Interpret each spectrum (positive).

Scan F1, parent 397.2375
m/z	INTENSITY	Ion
119.0857	8	C9H11+
121.1015	5	C9H13+
123.0808	5	C8H11O+
131.0857	7	C10H11+
133.1014	6	C10H13+
145.1014	9	C11H13+
147.0806	6	C10H11O+
151.0757	12	C9H11O2+
157.1015	5	C12H13+
159.0809	8	C11H11O+
159.1171	5	C12H15+
161.0963	6	C11H13O+
165.0914	8	C10H13O2+
171.1171	17	C13H15+
177.0912	5	C11H13O2+
199.1119	9	C14H15O+
207.1384	6	C13H19O2+
217.1226	7	C14H17O2+
242.1306	6	C16H18O2+•
362.1671	5
380.1779	5
397.2385	100	precursor
Call: Ion formula C25H33O4+; adduct and structure open. Likely class: Prenol lipids. Eluted at 7.1 min.

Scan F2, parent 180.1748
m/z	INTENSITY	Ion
81.0701	9	C6H9+ (C6H13N lost)
84.0809	4	C5H10N+ (C7H12 lost)
93.0699	6	C7H9+ (C5H13N lost)
95.0857	9	C7H11+ (C5H11N lost)
96.0808	5	C6H10N+ (C6H12 lost)
97.1015	4	C7H13+ (C5H9N lost)
98.0597	3
98.0964	3	C6H12N+ (C6H10 lost)
105.0700	3
106.0734	5
107.0858	7	C8H11+ (C4H11N lost)
108.0887	3
110.0965	6	C7H12N+ (C5H10 lost)
112.0506	9
121.1016	5	C9H13+ (C3H9N lost)
134.1045	8
137.1326	5	C10H17+ (C2H5N lost)
152.1160	6
162.1012	5
163.1118	7
163.1483	5	C12H19+ (NH3 lost)
180.1748	100	precursor
Call: Ion formula C12H22N+; adduct and structure open. Eluted at 7.2 min.

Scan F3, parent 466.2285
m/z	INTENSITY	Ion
87.0442	71	C4H7O2+
105.0549	11	C4H9O3+
107.0856	12	C8H11+
119.0856	13	C9H11+
123.0807	13	C8H11O+
155.0705	100	C8H11O3+
173.0813	36	C8H13O4+
191.0911	19	C8H15O5+
222.2217	12	C15H28N+
245.1386	15	C12H21O5+
259.1172	41	C12H19O6+
277.1280	13	C12H21O7+
330.2067	18
367.1906	15
371.1874	12
385.2028	26
386.2703	17
403.2203	14	C19H33NO8+•
413.1955	25
431.1638	14
431.2119	36
449.2265	21	C20H35NO10+•
Call: Ion formula C20H36NO11+; adduct and structure open. Eluted at 7.1 min.

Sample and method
Source given for the study: Ocean Environmental Samples
Acquired on: Q Exactive
Method: Q Exactive LC-MS
Data set: 220420 PlumesBlooms EnvMetabOrbi
